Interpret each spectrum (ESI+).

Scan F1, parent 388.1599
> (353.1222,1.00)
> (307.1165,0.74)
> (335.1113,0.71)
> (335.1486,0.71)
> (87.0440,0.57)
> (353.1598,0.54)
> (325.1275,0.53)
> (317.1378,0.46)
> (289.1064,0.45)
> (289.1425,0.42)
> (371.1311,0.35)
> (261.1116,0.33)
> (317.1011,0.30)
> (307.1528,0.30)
C17H26NO9+; most likely C17H22O9 as [M+NH4]+. No structure assigned. Class: Prenol lipids. Estimated probability 0.95. Observed at 4.2 min.
Annotated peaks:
m/z 87.0440 C4H7O2+
m/z 261.1116 C15H17O4+
m/z 289.1064 C16H17O5+ loss of CH9NO4
m/z 307.1165 C16H19O6+ loss of CH7NO3
m/z 317.1011 C17H17O6+ loss of H9NO3
m/z 325.1275 C16H21O7+ loss of CH5NO2
m/z 335.1113 C17H19O7+ loss of 2 H2O + NH3
m/z 353.1222 C17H21O8+ loss of H2O + NH3

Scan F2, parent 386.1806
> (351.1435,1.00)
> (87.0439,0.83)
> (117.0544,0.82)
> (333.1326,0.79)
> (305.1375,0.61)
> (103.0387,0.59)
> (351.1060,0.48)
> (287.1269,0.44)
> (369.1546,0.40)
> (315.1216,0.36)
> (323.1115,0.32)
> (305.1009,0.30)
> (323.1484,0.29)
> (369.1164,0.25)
C18H28NO8+; most likely C18H24O8 as [M+NH4]+. No structure assigned. Estimated probability 0.98. Observed at 4.2 min.
Annotated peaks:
m/z 87.0439 C4H7O2+
m/z 103.0387 C4H7O3+
m/z 117.0544 C5H9O3+
m/z 287.1269 C17H19O4+ loss of CH9NO4
m/z 305.1009 C16H17O6+ loss of C2H11NO2
m/z 305.1375 C17H21O5+ loss of CH7NO3
m/z 315.1216 C18H19O5+ loss of H9NO3
m/z 323.1115 C16H19O7+ loss of C2H9NO
m/z 323.1484 C17H23O6+ loss of CH5NO2
m/z 333.1326 C18H21O6+ loss of 2 H2O + NH3
m/z 351.1435 C18H23O7+ loss of H2O + NH3
m/z 369.1546 C18H25O8+ loss of NH3

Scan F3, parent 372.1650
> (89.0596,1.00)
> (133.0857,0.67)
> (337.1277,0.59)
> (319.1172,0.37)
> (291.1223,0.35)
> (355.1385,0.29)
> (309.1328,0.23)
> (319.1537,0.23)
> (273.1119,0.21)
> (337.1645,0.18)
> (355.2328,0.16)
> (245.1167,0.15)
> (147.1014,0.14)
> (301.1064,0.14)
C17H26NO8+; most likely C17H22O8 as [M+NH4]+. No structure assigned. Estimated probability 0.99. Observed at 4.2 min.
Annotated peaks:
m/z 89.0596 C4H9O2+
m/z 147.1014 C7H15O3+
m/z 245.1167 C15H17O3+
m/z 273.1119 C16H17O4+ loss of CH9NO4
m/z 291.1223 C16H19O5+ loss of CH7NO3
m/z 301.1064 C17H17O5+ loss of H9NO3
m/z 309.1328 C16H21O6+ loss of CH5NO2
m/z 319.1172 C17H19O6+ loss of 2 H2O + NH3
m/z 337.1277 C17H21O7+ loss of H2O + NH3
m/z 355.1385 C17H23O8+ loss of NH3

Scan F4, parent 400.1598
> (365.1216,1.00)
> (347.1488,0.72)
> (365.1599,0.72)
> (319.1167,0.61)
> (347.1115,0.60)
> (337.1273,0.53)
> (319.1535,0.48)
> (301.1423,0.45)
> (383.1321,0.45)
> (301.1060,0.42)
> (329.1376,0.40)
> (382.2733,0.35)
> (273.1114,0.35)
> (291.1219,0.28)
C18H26NO9+; most likely C18H22O9 as [M+NH4]+. No structure assigned. Estimated probability 0.97. Observed at 4.2 min.
Annotated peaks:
m/z 273.1114 C16H17O4+
m/z 291.1219 C16H19O5+
m/z 301.1060 C17H17O5+ loss of CH9NO4
m/z 319.1167 C17H19O6+ loss of CH7NO3
m/z 337.1273 C17H21O7+ loss of CH5NO2
m/z 347.1115 C18H19O7+ loss of 2 H2O + NH3
m/z 365.1216 C18H21O8+ loss of H2O + NH3
m/z 383.1321 C18H23O9+ loss of NH3

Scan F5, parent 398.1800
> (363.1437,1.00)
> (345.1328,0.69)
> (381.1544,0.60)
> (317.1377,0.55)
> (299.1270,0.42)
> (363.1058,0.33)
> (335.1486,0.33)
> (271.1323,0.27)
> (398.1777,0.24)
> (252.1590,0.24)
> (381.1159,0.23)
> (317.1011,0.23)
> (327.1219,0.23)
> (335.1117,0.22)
The ion is C19H28NO8+. Estimated probability 1.00. Observed at 4.2 min.
Annotated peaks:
m/z 252.1590 C14H22NO3+
m/z 271.1323 C17H19O3+
m/z 299.1270 C18H19O4+ loss of CH9NO4
m/z 317.1011 C17H17O6+ loss of C2H11NO2
m/z 317.1377 C18H21O5+ loss of CH7NO3
m/z 327.1219 C19H19O5+ loss of H9NO3
m/z 335.1117 C17H19O7+ loss of C2H9NO
m/z 335.1486 C18H23O6+ loss of CH5NO2
m/z 345.1328 C19H21O6+ loss of 2 H2O + NH3
m/z 363.1437 C19H23O7+ loss of H2O + NH3
m/z 381.1544 C19H25O8+ loss of NH3
m/z 398.1777 C19H28NO8+ (precursor)

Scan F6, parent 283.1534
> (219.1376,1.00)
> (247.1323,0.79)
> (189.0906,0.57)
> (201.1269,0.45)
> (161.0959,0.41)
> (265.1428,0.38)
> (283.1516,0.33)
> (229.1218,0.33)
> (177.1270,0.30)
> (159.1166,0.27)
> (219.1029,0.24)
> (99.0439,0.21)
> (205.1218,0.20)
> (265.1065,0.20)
C15H23O5+; most likely C15H22O5 as [M+H]+. No structure assigned. Estimated probability 1.00. Observed at 4.2 min.
Annotated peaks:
m/z 99.0439 C5H7O2+
m/z 161.0959 C11H13O+
m/z 177.1270 C12H17O+
m/z 189.0906 C12H13O2+ loss of C3H10O3
m/z 201.1269 C14H17O+ loss of CH6O4
m/z 205.1218 C13H17O2+ loss of C2H6O3
m/z 219.1376 C14H19O2+ loss of CH2O2 + H2O
m/z 229.1218 C15H17O2+ loss of 3 H2O
m/z 247.1323 C15H19O3+ loss of 2 H2O
m/z 265.1428 C15H21O4+ loss of H2O
m/z 283.1516 C15H23O5+ (precursor)
Ranked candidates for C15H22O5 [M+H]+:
artemisinin, CC1CCC2C(C)C(=O)OC3OC4(C)CCC1C32OO4, p=0.44
CC1CCC2C(C)C(=O)OC3C4CC1C23OOC4(C)O, p=0.14
CCC1C(=O)OC2OC3(C)CCC4CCCC1C42OO3, p=0.11
CC1CCC2C(C)C(=O)OC23C2OOC(C)(CCC13)O2, p=0.07
CC1C(=O)OC2OC3(C)CCC4(OO3)C(C)CCC1C24, p=0.05
something else, p=0.19

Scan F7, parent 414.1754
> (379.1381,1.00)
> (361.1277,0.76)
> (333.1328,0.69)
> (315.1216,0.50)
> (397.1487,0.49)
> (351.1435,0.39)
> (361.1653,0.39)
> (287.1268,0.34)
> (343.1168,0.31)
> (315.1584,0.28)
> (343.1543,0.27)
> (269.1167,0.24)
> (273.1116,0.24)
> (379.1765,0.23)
C19H28NO9+; most likely C19H24O9 as [M+NH4]+. No structure assigned. Estimated probability 0.97. Observed at 4.2 min.
Annotated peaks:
m/z 269.1167 C17H17O3+
m/z 273.1116 C16H17O4+
m/z 287.1268 C17H19O4+
m/z 315.1216 C18H19O5+ loss of CH9NO4
m/z 333.1328 C18H21O6+ loss of CH7NO3
m/z 343.1168 C19H19O6+ loss of H9NO3
m/z 351.1435 C18H23O7+ loss of CH5NO2
m/z 361.1277 C19H21O7+ loss of 2 H2O + NH3
m/z 379.1381 C19H23O8+ loss of H2O + NH3
m/z 397.1487 C19H25O9+ loss of NH3

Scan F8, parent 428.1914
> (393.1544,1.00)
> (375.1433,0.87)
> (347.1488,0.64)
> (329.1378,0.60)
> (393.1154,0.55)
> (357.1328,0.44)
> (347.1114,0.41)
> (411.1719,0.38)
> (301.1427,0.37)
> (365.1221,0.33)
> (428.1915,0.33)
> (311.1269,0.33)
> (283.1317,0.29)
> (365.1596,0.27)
C20H30NO9+; most likely C20H26O9 as [M+NH4]+. No structure assigned. Estimated probability 0.99. Observed at 4.2 min.
Annotated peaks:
m/z 283.1317 C18H19O3+
m/z 301.1427 C18H21O4+
m/z 311.1269 C19H19O4+
m/z 329.1378 C19H21O5+ loss of CH9NO4
m/z 347.1114 C18H19O7+ loss of C2H11NO2
m/z 347.1488 C19H23O6+ loss of CH7NO3
m/z 357.1328 C20H21O6+ loss of H9NO3
m/z 365.1221 C18H21O8+ loss of C2H9NO
m/z 365.1596 C19H25O7+ loss of CH5NO2
m/z 375.1433 C20H23O7+ loss of 2 H2O + NH3
m/z 393.1544 C20H25O8+ loss of H2O + NH3
m/z 428.1915 C20H30NO9+ (precursor)

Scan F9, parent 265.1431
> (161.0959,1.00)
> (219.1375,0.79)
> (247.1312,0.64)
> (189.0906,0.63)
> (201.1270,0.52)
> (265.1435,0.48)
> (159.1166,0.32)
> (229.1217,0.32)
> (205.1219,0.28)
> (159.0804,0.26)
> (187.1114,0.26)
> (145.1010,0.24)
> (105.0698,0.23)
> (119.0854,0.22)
The ion is C15H21O4+. Estimated probability 1.00. Observed at 4.3 min.
Annotated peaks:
m/z 105.0698 C8H9+
m/z 119.0854 C9H11+
m/z 159.0804 C11H11O+
m/z 161.0959 C11H13O+
m/z 187.1114 C13H15O+ loss of C2H6O3
m/z 189.0906 C12H13O2+ loss of C3H8O2
m/z 201.1270 C14H17O+ loss of CH2O2 + H2O
m/z 205.1219 C13H17O2+ loss of C2H4O2
m/z 219.1375 C14H19O2+ loss of CH2O2
m/z 229.1217 C15H17O2+ loss of 2 H2O
m/z 265.1435 C15H21O4+ (precursor)
Ranked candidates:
artemisinin, CC1CCC2C(C)C(=O)OC3OC4(C)CCC1C32OO4 as [M+H-H2O]+, p=0.18
C=C1C(=O)OC2OC3(C)CCC4C(C)CCC1C24O3 as [M+H]+, p=0.04
something else, p=0.78

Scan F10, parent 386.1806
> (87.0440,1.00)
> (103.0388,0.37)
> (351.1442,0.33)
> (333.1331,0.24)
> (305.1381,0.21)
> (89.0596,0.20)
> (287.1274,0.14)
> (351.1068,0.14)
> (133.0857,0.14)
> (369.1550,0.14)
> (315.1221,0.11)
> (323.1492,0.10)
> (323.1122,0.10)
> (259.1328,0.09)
C18H28NO8+; most likely C18H24O8 as [M+NH4]+. No structure assigned. Estimated probability 0.95. Observed at 4.3 min.
Annotated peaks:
m/z 87.0440 C4H7O2+
m/z 89.0596 C4H9O2+
m/z 103.0388 C4H7O3+
m/z 259.1328 C16H19O3+
m/z 287.1274 C17H19O4+ loss of CH9NO4
m/z 305.1381 C17H21O5+ loss of CH7NO3
m/z 315.1221 C18H19O5+ loss of H9NO3
m/z 323.1122 C16H19O7+ loss of C2H9NO
m/z 323.1492 C17H23O6+ loss of CH5NO2
m/z 333.1331 C18H21O6+ loss of 2 H2O + NH3
m/z 351.1442 C18H23O7+ loss of H2O + NH3
m/z 369.1550 C18H25O8+ loss of NH3

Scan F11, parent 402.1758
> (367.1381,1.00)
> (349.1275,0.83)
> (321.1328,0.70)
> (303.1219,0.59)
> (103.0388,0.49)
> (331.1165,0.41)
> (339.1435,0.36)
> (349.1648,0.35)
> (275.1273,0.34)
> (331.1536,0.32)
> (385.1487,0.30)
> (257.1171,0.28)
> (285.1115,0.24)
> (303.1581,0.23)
C18H28NO9+; most likely C18H24O9 as [M+NH4]+. No structure assigned. Estimated probability 0.95. Observed at 4.3 min.
Annotated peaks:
m/z 103.0388 C4H7O3+
m/z 257.1171 C16H17O3+
m/z 275.1273 C16H19O4+
m/z 285.1115 C17H17O4+
m/z 303.1219 C17H19O5+ loss of CH9NO4
m/z 321.1328 C17H21O6+ loss of CH7NO3
m/z 331.1165 C18H19O6+ loss of H9NO3
m/z 339.1435 C17H23O7+ loss of CH5NO2
m/z 349.1275 C18H21O7+ loss of 2 H2O + NH3
m/z 367.1381 C18H23O8+ loss of H2O + NH3
m/z 385.1487 C18H25O9+ loss of NH3

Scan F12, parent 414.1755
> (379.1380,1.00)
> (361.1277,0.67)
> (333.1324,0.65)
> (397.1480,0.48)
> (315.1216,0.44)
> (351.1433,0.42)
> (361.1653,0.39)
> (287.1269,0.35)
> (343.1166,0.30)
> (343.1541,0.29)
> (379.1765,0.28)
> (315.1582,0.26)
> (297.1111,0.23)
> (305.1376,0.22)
C19H28NO9+; most likely C19H24O9 as [M+NH4]+. No structure assigned. Estimated probability 0.98. Observed at 4.3 min.
Annotated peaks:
m/z 287.1269 C17H19O4+
m/z 297.1111 C18H17O4+
m/z 305.1376 C17H21O5+
m/z 315.1216 C18H19O5+ loss of CH9NO4
m/z 333.1324 C18H21O6+ loss of CH7NO3
m/z 343.1166 C19H19O6+ loss of H9NO3
m/z 351.1433 C18H23O7+ loss of CH5NO2
m/z 361.1277 C19H21O7+ loss of 2 H2O + NH3
m/z 379.1380 C19H23O8+ loss of H2O + NH3
m/z 397.1480 C19H25O9+ loss of NH3

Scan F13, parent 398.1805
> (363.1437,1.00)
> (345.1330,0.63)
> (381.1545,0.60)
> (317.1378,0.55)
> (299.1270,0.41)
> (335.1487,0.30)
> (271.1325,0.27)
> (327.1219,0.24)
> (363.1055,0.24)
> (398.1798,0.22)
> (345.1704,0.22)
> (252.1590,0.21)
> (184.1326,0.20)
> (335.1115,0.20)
The ion is C19H28NO8+. Estimated probability 1.00. Observed at 4.3 min.
Annotated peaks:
m/z 184.1326 C10H18NO2+
m/z 252.1590 C14H22NO3+
m/z 271.1325 C17H19O3+
m/z 299.1270 C18H19O4+ loss of CH9NO4
m/z 317.1378 C18H21O5+ loss of CH7NO3
m/z 327.1219 C19H19O5+ loss of H9NO3
m/z 335.1115 C17H19O7+ loss of C2H9NO
m/z 335.1487 C18H23O6+ loss of CH5NO2
m/z 345.1330 C19H21O6+ loss of 2 H2O + NH3
m/z 363.1437 C19H23O7+ loss of H2O + NH3
m/z 381.1545 C19H25O8+ loss of NH3
m/z 398.1798 C19H28NO8+ (precursor)

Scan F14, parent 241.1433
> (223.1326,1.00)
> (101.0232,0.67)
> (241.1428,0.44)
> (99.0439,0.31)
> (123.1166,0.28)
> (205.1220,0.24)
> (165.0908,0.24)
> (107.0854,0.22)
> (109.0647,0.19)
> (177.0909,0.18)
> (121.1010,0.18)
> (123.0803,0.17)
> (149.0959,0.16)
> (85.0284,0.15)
C13H21O4+; most likely C13H20O4 as [M+H]+. No structure assigned. Estimated probability 0.94. Observed at 4.3 min.
Annotated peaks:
m/z 85.0284 C4H5O2+
m/z 99.0439 C5H7O2+
m/z 101.0232 C4H5O3+
m/z 107.0854 C8H11+
m/z 109.0647 C7H9O+
m/z 123.1166 C9H15+
m/z 149.0959 C10H13O+ loss of C3H8O3
m/z 165.0908 C10H13O2+ loss of C3H8O2
m/z 177.0909 C11H13O2+ loss of C2H8O2
m/z 205.1220 C13H17O2+ loss of 2 H2O
m/z 223.1326 C13H19O3+ loss of H2O
m/z 241.1428 C13H21O4+ (precursor)

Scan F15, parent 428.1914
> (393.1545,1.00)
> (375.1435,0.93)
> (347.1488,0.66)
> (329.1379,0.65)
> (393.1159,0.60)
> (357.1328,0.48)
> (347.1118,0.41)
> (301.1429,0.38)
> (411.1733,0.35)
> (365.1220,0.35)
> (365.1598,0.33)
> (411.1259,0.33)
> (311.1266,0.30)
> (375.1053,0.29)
C20H30NO9+; most likely C20H26O9 as [M+NH4]+. No structure assigned. Estimated probability 0.98. Observed at 4.3 min.
Annotated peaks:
m/z 301.1429 C18H21O4+
m/z 311.1266 C19H19O4+
m/z 329.1379 C19H21O5+ loss of CH9NO4
m/z 347.1118 C18H19O7+ loss of C2H11NO2
m/z 347.1488 C19H23O6+ loss of CH7NO3
m/z 357.1328 C20H21O6+ loss of H9NO3
m/z 365.1220 C18H21O8+ loss of C2H9NO
m/z 365.1598 C19H25O7+ loss of CH5NO2
m/z 375.1435 C20H23O7+ loss of 2 H2O + NH3
m/z 393.1545 C20H25O8+ loss of H2O + NH3

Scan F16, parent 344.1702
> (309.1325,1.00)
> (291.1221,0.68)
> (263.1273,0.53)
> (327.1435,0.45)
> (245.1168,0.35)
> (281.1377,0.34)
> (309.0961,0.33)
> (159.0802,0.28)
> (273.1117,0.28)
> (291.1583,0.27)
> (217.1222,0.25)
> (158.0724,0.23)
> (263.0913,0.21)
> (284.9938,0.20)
C16H26NO7+; most likely C16H22O7 as [M+NH4]+. No structure assigned. Estimated probability 0.95. Observed at 4.4 min.
Annotated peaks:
m/z 158.0724 C11H10O+•
m/z 159.0802 C11H11O+
m/z 217.1222 C14H17O2+
m/z 245.1168 C15H17O3+ loss of CH9NO4
m/z 263.0913 C14H15O5+ loss of C2H11NO2
m/z 263.1273 C15H19O4+ loss of CH7NO3
m/z 273.1117 C16H17O4+ loss of H9NO3
m/z 281.1377 C15H21O5+ loss of CH5NO2
m/z 291.1221 C16H19O5+ loss of 2 H2O + NH3
m/z 309.1325 C16H21O6+ loss of H2O + NH3
m/z 327.1435 C16H23O7+ loss of NH3

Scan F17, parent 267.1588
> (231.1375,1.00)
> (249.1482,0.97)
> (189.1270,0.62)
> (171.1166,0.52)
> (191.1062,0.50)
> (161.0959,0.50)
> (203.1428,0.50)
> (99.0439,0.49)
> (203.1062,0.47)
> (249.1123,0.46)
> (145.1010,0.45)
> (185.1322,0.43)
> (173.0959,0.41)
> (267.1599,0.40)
The ion is C15H23O4+. Estimated probability 1.00. Observed at 4.4 min.
Annotated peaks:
m/z 99.0439 C5H7O2+
m/z 161.0959 C11H13O+
m/z 171.1166 C13H15+ loss of C2H8O4
m/z 173.0959 C12H13O+ loss of C3H10O3
m/z 185.1322 C14H17+ loss of CH6O4
m/z 189.1270 C13H17O+ loss of C2H6O3
m/z 191.1062 C12H15O2+ loss of C3H8O2
m/z 203.1062 C13H15O2+ loss of C2H8O2
m/z 203.1428 C14H19O+ loss of CH2O2 + H2O
m/z 231.1375 C15H19O2+ loss of 2 H2O
m/z 249.1482 C15H21O3+ loss of H2O
m/z 267.1599 C15H23O4+ (precursor)

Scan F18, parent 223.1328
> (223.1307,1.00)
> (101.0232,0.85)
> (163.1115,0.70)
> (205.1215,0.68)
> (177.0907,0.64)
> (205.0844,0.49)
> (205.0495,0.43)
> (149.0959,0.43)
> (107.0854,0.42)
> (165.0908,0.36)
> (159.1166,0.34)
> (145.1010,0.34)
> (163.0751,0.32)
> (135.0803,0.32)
Unassigned. Observed at 4.4 min.

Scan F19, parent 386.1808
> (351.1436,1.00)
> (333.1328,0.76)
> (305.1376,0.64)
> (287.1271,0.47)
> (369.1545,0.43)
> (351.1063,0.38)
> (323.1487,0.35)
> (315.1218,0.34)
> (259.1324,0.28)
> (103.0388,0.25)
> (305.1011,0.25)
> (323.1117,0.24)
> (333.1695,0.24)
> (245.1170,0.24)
C18H28NO8+; most likely C18H24O8 as [M+NH4]+. No structure assigned. Estimated probability 0.97. Observed at 4.4 min.
Annotated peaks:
m/z 103.0388 C4H7O3+
m/z 245.1170 C15H17O3+
m/z 259.1324 C16H19O3+
m/z 287.1271 C17H19O4+ loss of CH9NO4
m/z 305.1011 C16H17O6+ loss of C2H11NO2
m/z 305.1376 C17H21O5+ loss of CH7NO3
m/z 315.1218 C18H19O5+ loss of H9NO3
m/z 323.1117 C16H19O7+ loss of C2H9NO
m/z 323.1487 C17H23O6+ loss of CH5NO2
m/z 333.1328 C18H21O6+ loss of 2 H2O + NH3
m/z 351.1436 C18H23O7+ loss of H2O + NH3
m/z 369.1545 C18H25O8+ loss of NH3

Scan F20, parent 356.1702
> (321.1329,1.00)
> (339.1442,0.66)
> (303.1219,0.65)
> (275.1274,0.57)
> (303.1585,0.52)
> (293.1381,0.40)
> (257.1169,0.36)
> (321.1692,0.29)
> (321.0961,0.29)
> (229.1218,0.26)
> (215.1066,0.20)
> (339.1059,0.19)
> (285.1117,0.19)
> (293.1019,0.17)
The ion is C17H26NO7+. Estimated probability 1.00. Observed at 4.4 min.
Annotated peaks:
m/z 215.1066 C14H15O2+
m/z 229.1218 C15H17O2+
m/z 257.1169 C16H17O3+ loss of CH9NO4
m/z 275.1274 C16H19O4+ loss of CH7NO3
m/z 285.1117 C17H17O4+ loss of H9NO3
m/z 293.1019 C15H17O6+ loss of C2H9NO
m/z 293.1381 C16H21O5+ loss of CH5NO2
m/z 303.1219 C17H19O5+ loss of 2 H2O + NH3
m/z 321.1329 C17H21O6+ loss of H2O + NH3
m/z 339.1442 C17H23O7+ loss of NH3

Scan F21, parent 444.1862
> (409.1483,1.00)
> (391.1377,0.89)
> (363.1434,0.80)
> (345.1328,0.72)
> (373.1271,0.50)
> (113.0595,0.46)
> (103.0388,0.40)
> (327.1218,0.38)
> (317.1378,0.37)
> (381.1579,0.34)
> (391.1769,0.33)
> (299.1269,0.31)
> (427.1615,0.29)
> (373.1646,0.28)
C20H30NO10+; most likely C20H26O10 as [M+NH4]+. No structure assigned. Estimated probability 0.95. Observed at 4.4 min.
Annotated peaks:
m/z 103.0388 C4H7O3+
m/z 113.0595 C6H9O2+
m/z 299.1269 C18H19O4+
m/z 317.1378 C18H21O5+
m/z 327.1218 C19H19O5+
m/z 345.1328 C19H21O6+ loss of CH9NO4
m/z 363.1434 C19H23O7+ loss of CH7NO3
m/z 373.1271 C20H21O7+ loss of H9NO3
m/z 391.1377 C20H23O8+ loss of 2 H2O + NH3
m/z 409.1483 C20H25O9+ loss of H2O + NH3

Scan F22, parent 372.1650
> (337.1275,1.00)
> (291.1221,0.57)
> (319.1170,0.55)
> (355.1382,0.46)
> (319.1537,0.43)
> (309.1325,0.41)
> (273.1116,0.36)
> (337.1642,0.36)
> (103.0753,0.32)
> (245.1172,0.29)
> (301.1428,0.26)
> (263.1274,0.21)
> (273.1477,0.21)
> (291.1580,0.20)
C17H26NO8+; most likely C17H22O8 as [M+NH4]+. No structure assigned. Estimated probability 0.95. Observed at 4.4 min.
Annotated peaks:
m/z 103.0753 C5H11O2+
m/z 245.1172 C15H17O3+
m/z 263.1274 C15H19O4+
m/z 273.1116 C16H17O4+ loss of CH9NO4
m/z 291.1221 C16H19O5+ loss of CH7NO3
m/z 309.1325 C16H21O6+ loss of CH5NO2
m/z 319.1170 C17H19O6+ loss of 2 H2O + NH3
m/z 337.1275 C17H21O7+ loss of H2O + NH3
m/z 355.1382 C17H23O8+ loss of NH3

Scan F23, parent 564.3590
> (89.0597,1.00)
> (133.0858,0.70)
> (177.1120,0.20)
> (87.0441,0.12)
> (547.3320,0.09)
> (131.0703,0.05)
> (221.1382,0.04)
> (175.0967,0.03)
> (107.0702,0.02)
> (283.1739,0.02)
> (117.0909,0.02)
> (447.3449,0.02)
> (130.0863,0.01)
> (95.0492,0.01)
Level 2: dodecaethylene glycol | C24H50O13 | [M+NH4]+ | OCCOCCOCCOCCOCCOCCOCCOCCOCCOCCOCCOCCO. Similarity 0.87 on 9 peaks. Observed at 4.4 min.
Annotated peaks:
m/z 87.0441 C4H7O2+
m/z 89.0597 C4H9O2+ from *CCOCCO
m/z 117.0909 C6H13O2+
m/z 131.0703 C6H11O3+
m/z 175.0967 C8H15O4+
m/z 177.1120 C8H17O4+ from *CCOCCOCCOCCO
m/z 221.1382 C10H21O5+ from *CCOCCOCCOCCOCCO
m/z 547.3320 C24H51O13+ loss of NH3

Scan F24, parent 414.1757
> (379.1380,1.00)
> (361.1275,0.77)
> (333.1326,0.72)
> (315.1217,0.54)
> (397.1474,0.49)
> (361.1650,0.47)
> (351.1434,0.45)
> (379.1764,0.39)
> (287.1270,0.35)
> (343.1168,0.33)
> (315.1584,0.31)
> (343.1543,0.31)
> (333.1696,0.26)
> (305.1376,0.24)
C19H28NO9+; most likely C19H24O9 as [M+NH4]+. No structure assigned. Estimated probability 0.97. Observed at 4.4 min.
Annotated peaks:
m/z 287.1270 C17H19O4+
m/z 305.1376 C17H21O5+
m/z 315.1217 C18H19O5+ loss of CH9NO4
m/z 333.1326 C18H21O6+ loss of CH7NO3
m/z 343.1168 C19H19O6+ loss of H9NO3
m/z 351.1434 C18H23O7+ loss of CH5NO2
m/z 361.1275 C19H21O7+ loss of 2 H2O + NH3
m/z 379.1380 C19H23O8+ loss of H2O + NH3
m/z 397.1474 C19H25O9+ loss of NH3

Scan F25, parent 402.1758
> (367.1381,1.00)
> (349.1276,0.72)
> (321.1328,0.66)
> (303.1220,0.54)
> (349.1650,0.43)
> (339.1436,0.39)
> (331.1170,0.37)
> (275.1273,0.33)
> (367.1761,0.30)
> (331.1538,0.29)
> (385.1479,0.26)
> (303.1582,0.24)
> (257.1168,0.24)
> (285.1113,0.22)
C18H28NO9+; most likely C18H24O9 as [M+NH4]+. No structure assigned. Estimated probability 0.95. Observed at 4.4 min.
Annotated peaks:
m/z 257.1168 C16H17O3+
m/z 275.1273 C16H19O4+
m/z 285.1113 C17H17O4+
m/z 303.1220 C17H19O5+ loss of CH9NO4
m/z 321.1328 C17H21O6+ loss of CH7NO3
m/z 331.1170 C18H19O6+ loss of H9NO3
m/z 339.1436 C17H23O7+ loss of CH5NO2
m/z 349.1276 C18H21O7+ loss of 2 H2O + NH3
m/z 367.1381 C18H23O8+ loss of H2O + NH3
m/z 385.1479 C18H25O9+ loss of NH3

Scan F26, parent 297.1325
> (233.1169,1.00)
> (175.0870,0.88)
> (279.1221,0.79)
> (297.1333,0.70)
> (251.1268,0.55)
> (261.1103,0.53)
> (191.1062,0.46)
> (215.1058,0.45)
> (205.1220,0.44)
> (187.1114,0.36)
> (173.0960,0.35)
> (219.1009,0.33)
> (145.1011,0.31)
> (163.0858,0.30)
C15H21O6+; most likely C15H20O6 as [M+H]+. No structure assigned. Estimated probability 0.96. Observed at 4.4 min.
Annotated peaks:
m/z 173.0960 C12H13O+
m/z 187.1114 C13H15O+
m/z 191.1062 C12H15O2+
m/z 205.1220 C13H17O2+ loss of C2H4O4
m/z 215.1058 C14H15O2+ loss of CH6O4
m/z 219.1009 C13H15O3+ loss of C2H6O3
m/z 233.1169 C14H17O3+ loss of CH2O2 + H2O
m/z 251.1268 C14H19O4+ loss of CH2O2
m/z 279.1221 C15H19O5+ loss of H2O
m/z 297.1333 C15H21O6+ (precursor)

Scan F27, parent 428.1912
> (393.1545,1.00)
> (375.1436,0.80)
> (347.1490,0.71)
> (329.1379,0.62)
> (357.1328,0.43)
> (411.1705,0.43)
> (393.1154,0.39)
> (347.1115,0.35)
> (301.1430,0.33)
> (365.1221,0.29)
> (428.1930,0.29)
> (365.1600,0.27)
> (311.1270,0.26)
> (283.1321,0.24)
C20H30NO9+; most likely C20H26O9 as [M+NH4]+. No structure assigned. Estimated probability 0.99. Observed at 4.4 min.
Annotated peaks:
m/z 283.1321 C18H19O3+
m/z 301.1430 C18H21O4+
m/z 311.1270 C19H19O4+
m/z 329.1379 C19H21O5+ loss of CH9NO4
m/z 347.1115 C18H19O7+ loss of C2H11NO2
m/z 347.1490 C19H23O6+ loss of CH7NO3
m/z 357.1328 C20H21O6+ loss of H9NO3
m/z 365.1221 C18H21O8+ loss of C2H9NO
m/z 365.1600 C19H25O7+ loss of CH5NO2
m/z 375.1436 C20H23O7+ loss of 2 H2O + NH3
m/z 393.1545 C20H25O8+ loss of H2O + NH3
m/z 428.1930 C20H30NO9+ (precursor)

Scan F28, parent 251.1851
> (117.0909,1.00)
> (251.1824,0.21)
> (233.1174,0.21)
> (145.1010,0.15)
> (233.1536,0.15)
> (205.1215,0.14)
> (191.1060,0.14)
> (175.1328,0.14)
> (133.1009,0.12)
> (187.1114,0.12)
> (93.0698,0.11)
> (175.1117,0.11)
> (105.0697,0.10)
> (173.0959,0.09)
C12H27O5+; most likely C12H26O5 as [M+H]+. No structure assigned. Class: Organooxygen compounds. Estimated probability 0.96. Observed at 4.5 min.
Annotated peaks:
m/z 93.0698 C7H9+
m/z 105.0697 C8H9+
m/z 117.0909 C6H13O2+
m/z 175.1328 C9H19O3+ loss of C3H8O2
m/z 251.1824 C12H27O5+ (precursor)

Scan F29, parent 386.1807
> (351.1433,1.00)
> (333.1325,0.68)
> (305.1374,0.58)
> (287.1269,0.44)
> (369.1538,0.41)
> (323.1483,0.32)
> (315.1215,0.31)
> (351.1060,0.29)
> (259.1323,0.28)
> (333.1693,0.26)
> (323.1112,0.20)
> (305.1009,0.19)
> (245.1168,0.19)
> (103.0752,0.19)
C18H28NO8+; most likely C18H24O8 as [M+NH4]+. No structure assigned. Estimated probability 0.97. Observed at 4.5 min.
Annotated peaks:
m/z 103.0752 C5H11O2+
m/z 245.1168 C15H17O3+
m/z 259.1323 C16H19O3+
m/z 287.1269 C17H19O4+ loss of CH9NO4
m/z 305.1009 C16H17O6+ loss of C2H11NO2
m/z 305.1374 C17H21O5+ loss of CH7NO3
m/z 315.1215 C18H19O5+ loss of H9NO3
m/z 323.1112 C16H19O7+ loss of C2H9NO
m/z 323.1483 C17H23O6+ loss of CH5NO2
m/z 333.1325 C18H21O6+ loss of 2 H2O + NH3
m/z 351.1433 C18H23O7+ loss of H2O + NH3
m/z 369.1538 C18H25O8+ loss of NH3

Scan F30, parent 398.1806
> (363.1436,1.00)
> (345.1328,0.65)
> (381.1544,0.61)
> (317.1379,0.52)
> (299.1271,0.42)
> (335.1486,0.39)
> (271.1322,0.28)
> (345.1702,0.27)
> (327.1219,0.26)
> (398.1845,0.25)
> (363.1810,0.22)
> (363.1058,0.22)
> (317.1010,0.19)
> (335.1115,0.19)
C19H28NO8+; most likely C19H24O8 as [M+NH4]+. No structure assigned. Estimated probability 0.98. Observed at 4.5 min.
Annotated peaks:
m/z 271.1322 C17H19O3+
m/z 299.1271 C18H19O4+ loss of CH9NO4
m/z 317.1010 C17H17O6+ loss of C2H11NO2
m/z 317.1379 C18H21O5+ loss of CH7NO3
m/z 327.1219 C19H19O5+ loss of H9NO3
m/z 335.1115 C17H19O7+ loss of C2H9NO
m/z 335.1486 C18H23O6+ loss of CH5NO2
m/z 345.1328 C19H21O6+ loss of 2 H2O + NH3
m/z 363.1436 C19H23O7+ loss of H2O + NH3
m/z 381.1544 C19H25O8+ loss of NH3
m/z 398.1845 C19H28NO8+ (precursor)
